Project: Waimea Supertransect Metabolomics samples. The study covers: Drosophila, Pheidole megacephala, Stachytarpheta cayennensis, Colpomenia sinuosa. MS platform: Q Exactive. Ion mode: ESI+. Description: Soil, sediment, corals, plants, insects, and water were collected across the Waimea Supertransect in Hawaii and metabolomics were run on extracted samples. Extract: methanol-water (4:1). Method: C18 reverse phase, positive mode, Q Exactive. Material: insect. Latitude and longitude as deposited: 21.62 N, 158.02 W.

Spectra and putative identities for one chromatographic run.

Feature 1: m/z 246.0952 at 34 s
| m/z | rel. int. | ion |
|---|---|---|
| 84.0427 | 4 | C2H7NNaO+ |
| 95.0112 | 2 |  |
| 126.0530 | 70 | C4H9NNaO2+ |
| 143.0319 | 61 | C4H8NaO4+ |
| 156.0635 | 9 | C5H11NNaO3+ (loss of C3H6O3) |
| 210.0742 | 15 |  |
| 246.0954 | 100 | precursor |
Call: Ion C8H17NNaO6+, likely [M+Na]+ of C8H17NO6; structure open. Likely class: Organooxygen compounds. (p = 0.99).
Structure candidates for C8H17NO6 [M+Na]+, most likely first: 20% O=CC(NCCO)C(O)C(O)C(O)CO (in silico); 6% 2-(2-aminoethoxy)-3,4,5,6-tetrahydroxyhexanal, NCCOC(C=O)C(O)C(O)C(O)CO; 74% other

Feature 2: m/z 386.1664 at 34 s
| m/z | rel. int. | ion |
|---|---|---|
| 86.0607 | 29 |  |
| 128.0714 | 18 | C6H10NO2+ |
| 158.0816 | 24 | C7H12NO3+ |
| 188.0923 | 92 | C8H14NO4+ |
| 206.1028 | 100 | C8H16NO5+ |
| 230.1031 | 48 |  |
| 248.1139 | 21 | C10H18NO6+ |
| 332.1351 | 45 | C14H22NO8+ (loss of 3 H2O) |
| 350.1460 | 100 | C14H24NO9+ (loss of 2 H2O) |
| 368.1567 | 79 | C14H26NO10+ (loss of H2O) |
Call: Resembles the [M+H]+ spectrum of a known compound (CC(NC(C=O)C(O)C(O)C(O)CO)C(O)O, m/z 254.1234); the precursor differs by +C5H8O4. Likely C14H27NO11, observed as [M+H]+. The link is tentative.

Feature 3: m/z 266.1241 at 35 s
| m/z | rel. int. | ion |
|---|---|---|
| 86.0609 | 8 | C4H8NO+ |
| 87.0449 | 7 |  |
| 98.0608 | 16 | C5H8NO+ |
| 104.0714 | 7 | C4H10NO2+ |
| 104.1076 | 9 |  |
| 116.0711 | 10 | C5H10NO2+ |
| 182.0818 | 14 | C9H12NO3+ (loss of CH8O4) |
| 230.1029 | 38 | C10H16NO5+ (loss of 2 H2O) |
| 248.1135 | 100 | C10H18NO6+ (loss of H2O) |
| 266.1243 | 10 | precursor |
Call: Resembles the [M+H]+ spectrum of a known compound (O=CC(NCC(O)CO)C(O)C(O)C(O)CO, m/z 254.1234); the precursor differs by +C. Ion C10H20NO7+, neutral C10H19NO7. The formula is firmer than the structure.

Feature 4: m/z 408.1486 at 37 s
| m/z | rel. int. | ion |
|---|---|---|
| 126.0530 | 3 | C4H9NNaO2+ |
| 143.0320 | 33 | C4H8NaO4+ |
| 168.0637 | 31 | C6H11NNaO3+ |
| 244.0800 | 1 |  |
| 245.0881 | 1 |  |
| 246.0955 | 6 | C8H17NNaO6+ |
| 270.0956 | 1 |  |
| 288.1062 | 26 | C10H19NNaO7+ |
| 305.0869 | 1 |  |
| 408.1489 | 100 | precursor |
Call: Ion C14H27NNaO11+, likely [M+Na]+ of C14H27NO11; structure open. Likely class: Organooxygen compounds. This ion alone may not settle the call. (p = 0.91)

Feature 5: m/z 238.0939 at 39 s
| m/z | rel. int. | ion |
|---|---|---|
| 177.0650 | 17 | C7H7N5O+• |
| 178.0727 | 44 | C7H8N5O+ (loss of C2H4O2) |
| 192.0884 | 26 | C8H10N5O+ (loss of CH2O2) |
| 193.0733 | 5 |  |
| 194.0676 | 31 | C7H8N5O2+ (loss of C2H4O) |
| 195.0033 | 23 |  |
| 202.0725 | 16 |  |
| 220.0833 | 92 | C9H10N5O2+ (loss of H2O) |
| 221.0675 | 4 | C9H9N4O3+ (loss of NH3) |
| 238.0940 | 100 | precursor |
Call: Level 3: C9H11N5O3 | [M+H]+ | Biopterin or isomer | CC(O)C(O)c1cnc2[nH]c(N)nc(=O)c2n1. Belongs to Organoheterocyclic compounds > Pteridines and derivatives.

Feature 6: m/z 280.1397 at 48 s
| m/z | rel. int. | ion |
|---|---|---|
| 84.0816 | 9 |  |
| 118.0869 | 23 | C5H12NO2+ |
| 127.0395 | 9 | C6H7O3+ |
| 130.0867 | 15 |  |
| 196.0970 | 6 | C10H14NO3+ (loss of CH8O4) |
| 198.1130 | 14 | C10H16NO3+ (loss of CH6O4) |
| 216.1236 | 60 | C10H18NO4+ (loss of CH2O2 + H2O) |
| 234.1339 | 15 | C10H20NO5+ (loss of CH2O2) |
| 244.1187 | 58 | C11H18NO5+ (loss of 2 H2O) |
| 262.1292 | 100 | C11H20NO6+ (loss of H2O) |
Call: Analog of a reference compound (CC(C)CC(NC(C=O)C(O)C(O)C(O)CO)C(=O)O); mass difference -14.0157, -CH2. Formula C11H21NO7, [M+H]+. Reads as one CH2 fewer (demethylated form or lower homolog). Treat the relationship as a lead only.

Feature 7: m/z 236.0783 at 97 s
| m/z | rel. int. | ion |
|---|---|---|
| 165.0646 | 7 |  |
| 166.9466 | 7 |  |
| 190.0728 | 40 | C8H8N5O+ (loss of CH2O2) |
| 193.0601 | 92 | C7H7N5O2+• |
| 194.0672 | 14 |  |
| 194.9416 | 13 |  |
| 201.0415 | 11 | C9H5N4O2+ (loss of H2O + NH3) |
| 212.9508 | 6 |  |
| 218.0679 | 88 | C9H8N5O2+ (loss of H2O) |
| 236.0783 | 100 | precursor |
Call: Ion C9H10N5O3+, likely [M+H]+ of C9H9N5O3; structure open. Likely class: Pteridines and derivatives. (p = 0.95).
Structure candidates for C9H9N5O3 [M+H]+, most likely first: 25% 2-amino-6-(1-hydroxy-2-oxopropyl)-3H-pteridin-4-one, CC(=O)C(O)c1cnc2nc(N)[nH]c(=O)c2n1; 7% CC(O)=Cc1nc2c(=O)[nH]c(N)nc2[nH]c1=O; 68% other

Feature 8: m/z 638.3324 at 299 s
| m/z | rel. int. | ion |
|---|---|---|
| 81.0708 | 11 | C6H9+ |
| 93.0706 | 9 | C7H9+ |
| 95.0863 | 14 | C7H11+ |
| 107.0867 | 6 | C8H11+ |
| 109.1019 | 6 | C8H13+ |
| 188.0931 | 5 | C8H14NO4+ |
| 220.0376 | 29 | C7H11NO5P+ |
| 268.0592 | 7 | C8H15NO7P+ |
| 286.0705 | 6 | C8H17NO8P+ |
| 335.2589 | 100 | C21H35O3+ |
Call: Composition C29H53NO12P+; not identified further. Likely class: Glycerophospholipids. (p = 0.98)

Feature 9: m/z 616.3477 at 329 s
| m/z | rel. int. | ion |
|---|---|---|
| 106.0660 | 10 | C7H8N+ |
| 122.0607 | 20 | C7H8NO+ |
| 134.0607 | 6 | C8H8NO+ |
| 140.0711 | 15 | C7H10NO2+ |
| 152.0709 | 16 | C8H10NO2+ |
| 188.0923 | 29 | C8H14NO4+ |
| 220.0374 | 14 | C7H11NO5P+ |
| 313.2741 | 100 | C19H37O3+ |
| 514.2947 | 22 | C26H45NO7P+ |
| 532.3043 | 32 |  |
Call: Ion C27H55NO12P+, likely [M+H]+ of C27H54NO12P; structure open. Likely class: Glycerophospholipids. (p = 0.94).
Structure candidates for C27H54NO12P [M+H]+, most likely first: 24% CCCCCCCCCCCCCCCC(=O)OCC(O)COP(=O)(O)OCCNCC1(O)OCC(O)C(O)C1O; 9% CCCCCCCCCCCCCCCC(=O)OC(CO)COP(=O)(O)OCCNCC1(O)OCC(O)C(O)C1O; 67% other
